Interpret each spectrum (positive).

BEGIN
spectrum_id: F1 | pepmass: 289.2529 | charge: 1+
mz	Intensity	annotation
289.2526	100.0	C20H33O+ precursor
81.0706	93.5	C6H9+
95.0861	82.3	C7H11+ (C13H22O lost)
109.1016	55.5	C8H13+ (C12H20O lost)
107.0859	53.8	C8H11+ (C12H22O lost)
93.0705	50.5	C7H9+ (C13H24O lost)
121.1015	41.8	C9H13+ (C11H20O lost)
105.0704	39.5	C8H9+ (C12H24O lost)
149.1327	37.5	C11H17+ (C9H16O lost)
271.2422	36.4	C20H31+ (H2O lost)
67.0551	36.1	C5H7+
119.0858	35.5	C9H11+ (C11H22O lost)
69.0707	30.4	C5H9+
123.1172	27.1	C9H15+ (C11H18O lost)
END
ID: The ion is C20H33O+. Collision energy 27.5.

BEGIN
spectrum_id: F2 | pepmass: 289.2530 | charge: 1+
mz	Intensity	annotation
289.2530	100.0	C20H33O+ precursor
81.0706	82.4	C6H9+
95.0861	78.6	C7H11+ (C13H22O lost)
109.1017	52.2	C8H13+ (C12H20O lost)
107.0860	49.7	C8H11+ (C12H22O lost)
93.0705	45.8	C7H9+ (C13H24O lost)
121.1015	40.6	C9H13+ (C11H20O lost)
67.0551	33.3	C5H7+
149.1327	33.2	C11H17+ (C9H16O lost)
271.2423	32.8	C20H31+ (H2O lost)
123.1171	29.8	C9H15+ (C11H18O lost)
119.0859	28.3	C9H11+ (C11H22O lost)
105.0704	28.0	C8H9+ (C12H24O lost)
69.0708	26.4	C5H9+
END
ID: The ion is C20H33O+. Collision energy 27.5.

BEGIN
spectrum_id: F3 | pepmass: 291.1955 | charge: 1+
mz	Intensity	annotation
151.0756	100.0	C9H11O2+ (C9H16O lost)
207.1382	71.0	C13H19O2+ (C5H8O lost)
291.1955	40.5	C18H27O3+ precursor
123.0807	40.4	C8H11O+ (C10H16O2 lost)
111.0810	29.0	C7H11O+ (C11H16O2 lost)
189.1276	26.3	C13H17O+ (C5H10O2 lost)
95.0861	13.5	C7H11+ (C11H16O3 lost)
197.1176	13.2	C11H17O3+ (C7H10 lost)
233.1541	13.0	C15H21O2+ (C3H6O lost)
145.1014	11.1	C11H13+ (C7H14O3 lost)
93.0707	9.7	C7H9+ (C11H18O3 lost)
105.0705	9.3	C8H9+ (C10H18O3 lost)
119.0859	9.0	C9H11+ (C9H16O3 lost)
133.1014	6.7	C10H13+ (C8H14O3 lost)
END
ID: The ion is C18H27O3+. Collision energy 27.5.

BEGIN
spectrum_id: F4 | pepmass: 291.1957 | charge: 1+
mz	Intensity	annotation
151.0755	100.0	C9H11O2+ (C9H16O lost)
207.1382	65.3	C13H19O2+ (C5H8O lost)
291.1958	43.2	C18H27O3+ precursor
111.0809	41.0	C7H11O+ (C11H16O2 lost)
123.0807	35.7	C8H11O+ (C10H16O2 lost)
189.1275	27.0	C13H17O+ (C5H10O2 lost)
233.1537	25.7	C15H21O2+ (C3H6O lost)
95.0861	17.0	C7H11+ (C11H16O3 lost)
197.1174	14.5	C11H17O3+ (C7H10 lost)
93.0705	14.0	C7H9+ (C11H18O3 lost)
105.0704	12.3	C8H9+ (C10H18O3 lost)
107.0497	10.5	C7H7O+ (C11H20O2 lost)
107.0859	9.9	C8H11+ (C10H16O3 lost)
191.1432	9.9	C13H19O+ (C5H8O2 lost)
END
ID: The ion is C18H27O3+. Collision energy 27.5.

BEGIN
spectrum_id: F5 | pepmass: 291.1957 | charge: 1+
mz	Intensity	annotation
151.0755	100.0	C9H11O2+ (C9H16O lost)
207.1381	64.4	C13H19O2+ (C5H8O lost)
291.1958	51.2	C18H27O3+ precursor
111.0809	41.3	C7H11O+ (C11H16O2 lost)
123.0808	37.7	C8H11O+ (C10H16O2 lost)
189.1276	26.4	C13H17O+ (C5H10O2 lost)
95.0861	19.2	C7H11+ (C11H16O3 lost)
233.1541	18.7	C15H21O2+ (C3H6O lost)
93.0705	15.3	C7H9+ (C11H18O3 lost)
197.1172	14.2	C11H17O3+ (C7H10 lost)
81.0706	14.1	C6H9+
107.0860	14.1	C8H11+ (C10H16O3 lost)
107.0497	11.8	C7H7O+ (C11H20O2 lost)
105.0705	11.5	C8H9+ (C10H18O3 lost)
END
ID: The ion is C18H27O3+. Collision energy 27.5.

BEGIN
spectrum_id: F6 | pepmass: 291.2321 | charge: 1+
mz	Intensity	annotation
93.0705	100.0	C7H9+ (C12H22O2 lost)
79.0550	67.4	C6H7+
291.2320	66.7	C19H31O2+ precursor
135.1170	58.1	C10H15+ (C9H16O2 lost)
107.0860	56.3	C8H11+ (C11H20O2 lost)
81.0706	49.6	C6H9+
121.1015	45.6	C9H13+ (C10H18O2 lost)
67.0551	40.8	C5H7+
149.1327	35.6	C11H17+ (C8H14O2 lost)
95.0862	31.7	C7H11+ (C12H20O2 lost)
91.0549	25.8	C7H7+
55.0552	18.0	C4H7+
109.1016	17.2	C8H13+ (C11H18O2 lost)
105.0705	15.7	C8H9+ (C11H22O2 lost)
END
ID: The ion is C19H31O2+. Class: Fatty Acyls. Collision energy 27.5.

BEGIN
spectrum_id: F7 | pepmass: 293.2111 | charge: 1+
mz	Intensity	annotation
275.2006	100.0	C18H27O2+ (H2O lost)
149.0962	83.9	C10H13O+ (C8H16O2 lost)
79.0549	78.8	C6H7+
107.0859	60.6	C8H11+ (C10H18O3 lost)
55.0551	53.7	C4H7+
107.0495	37.3	C7H7O+ (C11H22O2 lost)
67.0551	36.1	C5H7+
93.0705	36.1	C7H9+
125.0963	36.1	C8H13O+ (C10H16O2 lost)
81.0706	33.7	C6H9+
97.1017	27.3	C7H13+ (C11H16O3 lost)
105.0704	26.3	C8H9+ (C10H20O3 lost)
189.1123	24.4
91.0547	21.2	C7H7+
END
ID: The ion is C18H29O3+. Collision energy 27.5.

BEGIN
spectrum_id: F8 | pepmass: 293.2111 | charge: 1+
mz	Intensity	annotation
275.2007	100.0	C18H27O2+ (H2O lost)
81.0706	33.3	C6H9+
293.2112	31.3	C18H29O3+ precursor
67.0551	29.6	C5H7+
69.0707	25.8	C5H9+
93.0704	25.1	C7H9+
105.0703	23.2	C8H9+ (C10H20O3 lost)
79.0550	19.9	C6H7+
95.0861	19.6	C7H11+ (C11H18O3 lost)
91.0548	17.0	C7H7+
107.0861	16.3	C8H11+ (C10H18O3 lost)
133.1014	16.0	C10H13+ (C8H16O3 lost)
119.0858	14.3	C9H11+ (C9H18O3 lost)
55.0551	13.0	C4H7+
END
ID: C18H29O3+; most likely C18H28O3 as [M+H]+. No structure assigned. Class: Fatty Acyls. Collision energy 27.5.

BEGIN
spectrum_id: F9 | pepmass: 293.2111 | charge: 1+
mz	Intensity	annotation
293.2109	100.0	C18H29O3+ precursor
275.2007	37.5	C18H27O2+ (H2O lost)
123.0444	28.7	C7H7O2+ (C11H22O lost)
121.1015	23.4	C9H13+ (C9H16O3 lost)
81.0706	21.5	C6H9+
67.0551	19.4	C5H7+
95.0497	17.5	C6H7O+ (C12H22O2 lost)
93.0705	17.1	C7H9+
179.1068	16.2	C11H15O2+ (C7H14O lost)
107.0860	14.8	C8H11+ (C10H18O3 lost)
95.0861	14.2	C7H11+ (C11H18O3 lost)
55.0551	13.3	C4H7+
109.1016	13.0	C8H13+ (C10H16O3 lost)
79.0550	12.1	C6H7+
END
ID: The ion is C18H29O3+. Class: Fatty Acyls. Collision energy 27.5.

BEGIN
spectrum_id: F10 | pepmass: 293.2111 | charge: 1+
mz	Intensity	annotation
293.2112	100.0	C18H29O3+ precursor
275.2007	42.7	C18H27O2+ (H2O lost)
123.0443	25.4	C7H7O2+ (C11H22O lost)
81.0706	21.8	C6H9+
121.1014	21.4	C9H13+ (C9H16O3 lost)
67.0551	18.7	C5H7+
95.0497	15.3	C6H7O+ (C12H22O2 lost)
93.0705	15.0	C7H9+
107.0859	14.9	C8H11+ (C10H18O3 lost)
179.1068	14.0	C11H15O2+ (C7H14O lost)
95.0861	13.0	C7H11+ (C11H18O3 lost)
69.0707	12.1	C5H9+
55.0551	11.8	C4H7+
105.0703	11.5	C8H9+ (C10H20O3 lost)
END
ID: The ion is C18H29O3+. Collision energy 27.5.

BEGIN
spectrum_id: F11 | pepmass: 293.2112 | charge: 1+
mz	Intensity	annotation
95.0498	100.0	C6H7O+ (C12H22O2 lost)
69.0708	99.2	C5H9+
293.2116	85.6	C18H29O3+ precursor
275.2010	66.9	C18H27O2+ (H2O lost)
93.0705	46.8	C7H9+
67.0551	43.6	C5H7+
81.0706	43.2	C6H9+
79.0550	39.3	C6H7+
237.1485	38.4	C14H21O3+ (C4H8 lost)
91.0549	33.8	C7H7+
135.0807	33.2	C9H11O+ (C9H18O2 lost)
95.0861	30.1	C7H11+ (C11H18O3 lost)
55.0552	27.9	C4H7+
105.0703	27.2	C8H9+ (C10H20O3 lost)
END
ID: The ion is C18H29O3+. Class: Fatty Acyls. Collision energy 27.5.

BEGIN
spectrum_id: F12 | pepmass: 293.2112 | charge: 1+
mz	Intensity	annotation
97.1017	100.0	C7H13+ (C11H16O3 lost)
55.0551	91.2	C4H7+
275.2009	86.2	C18H27O2+ (H2O lost)
107.0860	85.8	C8H11+ (C10H18O3 lost)
125.0964	79.2	C8H13O+ (C10H16O2 lost)
79.0549	71.0	C6H7+
189.1123	60.4
67.0551	60.0	C5H7+
83.0862	44.1	C6H11+
293.2116	42.6	C18H29O3+ precursor
81.0706	42.2	C6H9+
93.0704	41.5	C7H9+
91.0549	40.3	C7H7+
105.0704	39.6	C8H9+ (C10H20O3 lost)
END
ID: The ion is C18H29O3+. Class: Fatty Acyls. Collision energy 27.5.

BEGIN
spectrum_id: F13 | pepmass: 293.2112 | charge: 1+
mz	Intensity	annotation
293.2112	100.0	C18H29O3+ precursor
121.0651	6.7	C8H9O+ (C10H20O2 lost)
95.0497	5.4	C6H7O+ (C12H22O2 lost)
165.1275	4.0	C11H17O+ (C7H12O2 lost)
79.0550	3.3	C6H7+
107.0496	3.1	C7H7O+ (C11H22O2 lost)
67.0551	2.7	C5H7+
109.0652	2.6	C7H9O+ (C11H20O2 lost)
81.0706	2.5	C6H9+
55.0552	2.4	C4H7+
91.0549	2.1	C7H7+
93.0705	2.1	C7H9+
151.1119	2.0	C10H15O+ (C8H14O2 lost)
237.1122	2.0
END
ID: The ion is C18H29O3+. Collision energy 27.5.

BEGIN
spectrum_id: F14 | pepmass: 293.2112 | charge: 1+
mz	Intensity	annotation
293.2113	100.0	C18H29O3+ precursor
275.2008	55.3	C18H27O2+ (H2O lost)
121.1015	33.2	C9H13+ (C9H16O3 lost)
81.0707	30.4	C6H9+
123.0444	25.3	C7H7O2+ (C11H22O lost)
95.0862	23.1	C7H11+ (C11H18O3 lost)
125.0965	20.7	C8H13O+ (C10H16O2 lost)
93.0705	20.6	C7H9+
67.0551	20.2	C5H7+
107.0860	19.7	C8H11+ (C10H18O3 lost)
119.0859	16.3	C9H11+ (C9H18O3 lost)
55.0551	16.2	C4H7+
105.0704	14.1	C8H9+ (C10H20O3 lost)
109.1017	14.0	C8H13+ (C10H16O3 lost)
END
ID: The ion is C18H29O3+. Class: Fatty Acyls. Collision energy 27.5.

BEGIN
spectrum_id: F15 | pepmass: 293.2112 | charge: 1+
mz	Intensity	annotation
81.0706	100.0	C6H9+
67.0551	89.3	C5H7+
293.2114	76.8	C18H29O3+ precursor
79.0550	71.3	C6H7+
95.0861	64.9	C7H11+ (C11H18O3 lost)
275.2009	62.4	C18H27O2+ (H2O lost)
93.0705	55.3	C7H9+
105.0704	53.6	C8H9+ (C10H20O3 lost)
91.0548	53.0	C7H7+
107.0861	41.6	C8H11+ (C10H18O3 lost)
123.0808	40.2	C8H11O+ (C10H18O2 lost)
55.0552	38.4	C4H7+
95.0497	34.6	C6H7O+ (C12H22O2 lost)
69.0707	33.7	C5H9+
END
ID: The ion is C18H29O3+. Collision energy 27.5.

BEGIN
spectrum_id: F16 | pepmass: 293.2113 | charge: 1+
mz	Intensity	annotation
55.0552	100.0	C4H7+
97.1018	96.7	C7H13+ (C11H16O3 lost)
125.0965	96.4	C8H13O+ (C10H16O2 lost)
189.1124	69.6
83.0863	53.3	C6H11+
107.0861	38.8	C8H11+ (C10H18O3 lost)
275.2008	38.0	C18H27O2+ (H2O lost)
79.0551	35.6	C6H7+
81.0706	30.0	C6H9+
67.0552	28.6	C5H7+
91.0549	26.0	C7H7+
93.0705	24.9	C7H9+
293.2113	24.5	C18H29O3+ precursor
69.0708	19.9	C5H9+
END
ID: The ion is C18H29O3+. Class: Fatty Acyls. Collision energy 27.5.
Candidates, with the chance of each: 10-OPDA, CCC=CCC1C=CC(=O)C1CCCCCCCC(=O)O as [M+H]+, p=9%; 8-(3-hydroxy-5-oxo-2-pent-2-enylcyclopentyl)octanoic acid, CCC=CCC1C(O)CC(=O)C1CCCCCCCC(=O)O as [M+H-H2O]+, p=4%; not listed, p=87%

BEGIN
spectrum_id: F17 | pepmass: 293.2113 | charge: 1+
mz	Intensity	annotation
275.2008	100.0	C18H27O2+ (H2O lost)
293.2113	99.0	C18H29O3+ precursor
79.0550	89.9	C6H7+
107.0860	87.9	C8H11+ (C10H18O3 lost)
55.0551	84.3	C4H7+
81.0706	82.5	C6H9+
67.0551	81.0	C5H7+
95.0497	69.5	C6H7O+ (C12H22O2 lost)
93.0705	68.3	C7H9+
95.0862	67.2	C7H11+ (C11H18O3 lost)
91.0548	66.6	C7H7+
69.0707	63.8	C5H9+
105.0703	50.8	C8H9+ (C10H20O3 lost)
119.0858	43.3	C9H11+ (C9H18O3 lost)
END
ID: C18H29O3+; most likely C18H28O3 as [M+H]+. No structure assigned. Collision energy 27.5.

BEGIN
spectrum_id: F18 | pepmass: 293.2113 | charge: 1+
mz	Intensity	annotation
97.1018	100.0	C7H13+ (C11H16O3 lost)
55.0552	92.0	C4H7+
125.0964	90.5	C8H13O+ (C10H16O2 lost)
189.1124	64.0
83.0862	55.1	C6H11+
275.2010	50.9	C18H27O2+ (H2O lost)
67.0551	50.7	C5H7+
79.0550	50.3	C6H7+
107.0860	48.9	C8H11+ (C10H18O3 lost)
81.0706	42.8	C6H9+
91.0549	34.9	C7H7+
93.0705	33.0	C7H9+
293.2111	29.4	C18H29O3+ precursor
105.0703	25.0	C8H9+ (C10H20O3 lost)
END
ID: The ion is C18H29O3+. Class: Fatty Acyls. Collision energy 27.5.

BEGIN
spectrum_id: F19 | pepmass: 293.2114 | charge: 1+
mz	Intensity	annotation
151.1119	100.0	C10H15O+ (C8H14O2 lost)
293.2119	71.6	C18H29O3+ precursor
95.0498	69.5	C6H7O+ (C12H22O2 lost)
67.0552	65.9	C5H7+
95.0861	54.9	C7H11+ (C11H18O3 lost)
81.0706	54.1	C6H9+
275.2013	53.3	C18H27O2+ (H2O lost)
79.0551	50.2	C6H7+
55.0552	46.4	C4H7+
93.0706	45.9	C7H9+
91.0549	41.5	C7H7+
171.0806	39.9
119.0859	34.6	C9H11+ (C9H18O3 lost)
105.0703	34.4	C8H9+ (C10H20O3 lost)
END
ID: The ion is C18H29O3+. Collision energy 27.5.

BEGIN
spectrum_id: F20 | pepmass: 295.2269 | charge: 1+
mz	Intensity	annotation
295.2271	100.0	C18H31O3+ precursor
277.2164	74.6	C18H29O2+ (H2O lost)
67.0551	48.4	C5H7+
93.0705	35.1	C7H9+
81.0706	28.0	C6H9+
95.0861	27.7	C7H11+
79.0550	25.7	C6H7+
81.0343	22.7	C5H5O+
151.1120	22.7	C10H15O+ (C8H16O2 lost)
69.0707	22.5	C5H9+
71.0864	21.7	C5H11+
95.0497	21.3	C6H7O+
55.0551	19.1	C4H7+
109.1016	15.0	C8H13+ (C10H18O3 lost)
END
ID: The ion is C18H31O3+. Collision energy 27.5.

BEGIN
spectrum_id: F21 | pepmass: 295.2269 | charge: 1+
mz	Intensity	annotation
277.2166	100.0	C18H29O2+ (H2O lost)
81.0343	93.0	C5H5O+
67.0551	81.5	C5H7+
81.0707	67.5	C6H9+
151.1119	62.7	C10H15O+ (C8H16O2 lost)
69.0708	50.0	C5H9+
93.0705	46.9	C7H9+
95.0498	46.4	C6H7O+
79.0550	46.2	C6H7+
55.0551	36.3	C4H7+
95.0862	30.6	C7H11+
107.0860	29.5	C8H11+ (C10H20O3 lost)
53.0396	27.4	C4H5+
295.2271	25.3	C18H31O3+ precursor
END
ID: The ion is C18H31O3+. Collision energy 27.5.

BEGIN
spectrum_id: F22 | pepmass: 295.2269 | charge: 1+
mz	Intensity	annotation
295.2272	100.0	C18H31O3+ precursor
277.2164	85.8	C18H29O2+ (H2O lost)
67.0551	49.9	C5H7+
93.0704	35.8	C7H9+
81.0706	33.4	C6H9+
79.0550	28.5	C6H7+
95.0862	25.6	C7H11+
151.1119	23.8	C10H15O+ (C8H16O2 lost)
71.0863	22.8	C5H11+
95.0497	22.8	C6H7O+
69.0707	22.7	C5H9+
55.0551	22.6	C4H7+
81.0342	18.8	C5H5O+
107.0861	14.8	C8H11+ (C10H20O3 lost)
END
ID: The ion is C18H31O3+. Collision energy 27.5.

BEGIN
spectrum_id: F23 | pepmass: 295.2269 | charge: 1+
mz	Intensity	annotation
67.0551	100.0	C5H7+
277.2169	86.0	C18H29O2+ (H2O lost)
81.0707	77.4	C6H9+
93.0705	61.7	C7H9+
295.2292	53.9	C18H31O3+ precursor
55.0552	52.2	C4H7+
79.0550	50.0	C6H7+
95.0861	45.3	C7H11+
91.0548	42.5	C7H7+
69.0708	41.2	C5H9+
55.0188	35.5	C3H3O+
107.0860	32.2	C8H11+ (C10H20O3 lost)
111.0809	30.6	C7H11O+ (C11H20O2 lost)
105.0704	29.6	C8H9+ (C10H22O3 lost)
END
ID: The ion is C18H31O3+. Collision energy 27.5.

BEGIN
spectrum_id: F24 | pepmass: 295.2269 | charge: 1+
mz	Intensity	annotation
295.2270	100.0	C18H31O3+ precursor
277.2164	75.7	C18H29O2+ (H2O lost)
67.0551	56.5	C5H7+
81.0706	45.8	C6H9+
79.0550	41.2	C6H7+
55.0551	39.2	C4H7+
93.0705	38.7	C7H9+
165.1278	31.5	C11H17O+ (C7H14O2 lost)
95.0861	28.3	C7H11+
81.0342	26.2	C5H5O+
69.0707	26.1	C5H9+
95.0497	25.5	C6H7O+
91.0549	22.9	C7H7+
105.0704	20.2	C8H9+ (C10H22O3 lost)
END
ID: The ion is C18H31O3+. Collision energy 27.5.

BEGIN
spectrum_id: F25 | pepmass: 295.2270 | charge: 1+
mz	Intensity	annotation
69.0707	100.0	C5H9+
81.0706	97.4	C6H9+
67.0551	67.5	C5H7+
295.2274	65.8	C18H31O3+ precursor
95.0861	64.8	C7H11+
277.2167	61.4	C18H29O2+ (H2O lost)
79.0550	53.2	C6H7+
93.0705	52.1	C7H9+
91.0549	38.9	C7H7+
107.0860	37.8	C8H11+ (C10H20O3 lost)
147.1169	37.4	C11H15+ (C7H16O3 lost)
121.1016	37.0	C9H13+ (C9H18O3 lost)
135.1170	33.8	C10H15+ (C8H16O3 lost)
125.0963	32.8	C8H13O+ (C10H18O2 lost)
END
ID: The ion is C18H31O3+. Collision energy 27.5.

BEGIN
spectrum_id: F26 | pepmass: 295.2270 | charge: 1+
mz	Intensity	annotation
179.1433	100.0	C12H19O+ (C6H12O2 lost)
81.0707	62.4	C6H9+
93.0705	62.4	C7H9+
67.0551	56.9	C5H7+
79.0550	45.7	C6H7+
95.0861	39.6	C7H11+
71.0864	38.2	C5H11+
277.2167	38.1	C18H29O2+ (H2O lost)
135.1170	33.7	C10H15+ (C8H16O3 lost)
91.0550	32.8	C7H7+
107.0862	32.3	C8H11+ (C10H20O3 lost)
99.0811	32.0	C6H11O+ (C12H20O2 lost)
121.1015	30.3	C9H13+ (C9H18O3 lost)
55.0553	27.4	C4H7+
END
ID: C18H31O3+; most likely C18H30O3 as [M+H]+. No structure assigned. Collision energy 27.5.

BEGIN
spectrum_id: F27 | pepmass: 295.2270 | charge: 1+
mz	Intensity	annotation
69.0707	100.0	C5H9+
81.0706	98.5	C6H9+
67.0551	61.6	C5H7+
95.0862	60.1	C7H11+
93.0705	56.8	C7H9+
277.2162	56.6	C18H29O2+ (H2O lost)
79.0549	47.1	C6H7+
55.0551	36.5	C4H7+
125.0965	36.2	C8H13O+ (C10H18O2 lost)
121.1016	34.4	C9H13+ (C9H18O3 lost)
295.2269	33.6	C18H31O3+ precursor
107.0860	33.1	C8H11+ (C10H20O3 lost)
135.1170	32.1	C10H15+ (C8H16O3 lost)
91.0548	32.0	C7H7+
END
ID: The ion is C18H31O3+. Collision energy 27.5.

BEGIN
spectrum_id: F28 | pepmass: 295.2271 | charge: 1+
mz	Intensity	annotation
67.0551	100.0	C5H7+
95.0862	93.2	C7H11+
81.0706	86.2	C6H9+
277.2166	83.0	C18H29O2+ (H2O lost)
295.2270	76.6	C18H31O3+ precursor
93.0705	65.4	C7H9+
69.0707	54.2	C5H9+
55.0552	50.4	C4H7+
79.0550	47.4	C6H7+
123.0808	43.8	C8H11O+ (C10H20O2 lost)
109.1017	40.9	C8H13+ (C10H18O3 lost)
137.0964	40.3	C9H13O+ (C9H18O2 lost)
91.0548	35.6	C7H7+
107.0861	33.7	C8H11+ (C10H20O3 lost)
END
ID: The ion is C18H31O3+. Collision energy 27.5.

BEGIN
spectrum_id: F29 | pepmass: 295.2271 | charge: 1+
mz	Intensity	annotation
69.0708	100.0	C5H9+
81.0706	87.5	C6H9+
67.0551	53.8	C5H7+
95.0862	51.0	C7H11+
277.2163	42.6	C18H29O2+ (H2O lost)
93.0705	41.8	C7H9+
79.0550	39.6	C6H7+
295.2272	37.9	C18H31O3+ precursor
91.0549	31.6	C7H7+
125.0964	29.6	C8H13O+ (C10H18O2 lost)
105.0704	29.4	C8H9+ (C10H22O3 lost)
121.1014	27.6	C9H13+ (C9H18O3 lost)
55.0551	26.8	C4H7+
107.0859	25.8	C8H11+ (C10H20O3 lost)
END
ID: The ion is C18H31O3+. Collision energy 27.5.

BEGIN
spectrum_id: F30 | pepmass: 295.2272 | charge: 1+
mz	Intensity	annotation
67.0551	100.0	C5H7+
277.2166	81.9	C18H29O2+ (H2O lost)
95.0862	80.7	C7H11+
93.0705	66.9	C7H9+
81.0706	63.2	C6H9+
79.0550	46.8	C6H7+
55.0552	40.0	C4H7+
69.0708	36.0	C5H9+
107.0859	34.1	C8H11+ (C10H20O3 lost)
121.1016	29.2	C9H13+ (C9H18O3 lost)
97.1017	27.1	C7H13+ (C11H18O3 lost)
109.1016	25.6	C8H13+ (C10H18O3 lost)
91.0549	23.8	C7H7+
135.1168	20.6	C10H15+ (C8H16O3 lost)
END
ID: The ion is C18H31O3+. Collision energy 27.5.

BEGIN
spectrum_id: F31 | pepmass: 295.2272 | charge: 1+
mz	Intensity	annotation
67.0551	100.0	C5H7+
277.2164	83.9	C18H29O2+ (H2O lost)
81.0706	79.4	C6H9+
295.2281	68.0	C18H31O3+ precursor
93.0705	63.5	C7H9+
95.0862	60.2	C7H11+
55.0552	57.8	C4H7+
79.0550	47.6	C6H7+
69.0708	39.8	C5H9+
91.0549	36.9	C7H7+
107.0860	35.0	C8H11+ (C10H20O3 lost)
109.1015	32.4	C8H13+ (C10H18O3 lost)
105.0704	27.8	C8H9+ (C10H22O3 lost)
121.1016	26.0	C9H13+ (C9H18O3 lost)
END
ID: The ion is C18H31O3+. Collision energy 27.5.

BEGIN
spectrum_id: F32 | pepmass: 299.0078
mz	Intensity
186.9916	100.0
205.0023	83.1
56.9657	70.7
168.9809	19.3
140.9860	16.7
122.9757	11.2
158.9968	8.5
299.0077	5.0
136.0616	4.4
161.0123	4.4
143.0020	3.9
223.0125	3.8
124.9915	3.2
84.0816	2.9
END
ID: No annotation. Collision energy 27.5.

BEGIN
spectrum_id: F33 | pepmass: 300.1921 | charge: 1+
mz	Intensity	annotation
116.0710	100.0	C5H10NO2+ (C9H16N2O2 lost)
86.0971	73.5	C5H12N+
70.0660	64.8	C4H8N+
157.1338	29.2	C8H17N2O+ (C6H9NO3 lost)
72.0816	16.2	C4H10N+
185.1287	9.2	C9H17N2O2+ (C5H9NO2 lost)
84.0815	8.9	C5H10N+
129.1026	4.7	C6H13N2O+ (C8H13NO3 lost)
89.0602	4.0
179.0703	3.2
112.1126	2.9
69.0706	2.3
84.0451	2.3
55.0550	2.1
END
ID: C14H26N3O4+; most likely C14H25N3O4 as [M+H]+. No structure assigned. Collision energy 27.5.
Candidates for C14H25N3O4 [M+H]+, with the chance of each: Ala-Ile-Pro, CCC(C)C(NC(=O)C(C)N)C(=O)N1CCCC1C(=O)O, p=17%; Ile-Ala-Pro, CCC(C)C(N)C(=O)NC(C)C(=O)N1CCCC1C(=O)O, p=7%; Leu-Ala-Pro, CC(C)CC(N)C(=O)NC(C)C(=O)N1CCCC1C(=O)O, p=6%; not listed, p=70%

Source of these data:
Species named by the depositors: Lycium chinense
MS platform: Q Exactive
Study: Reference metabolome of Lycium chinense, several tissues, redundant spectra removed
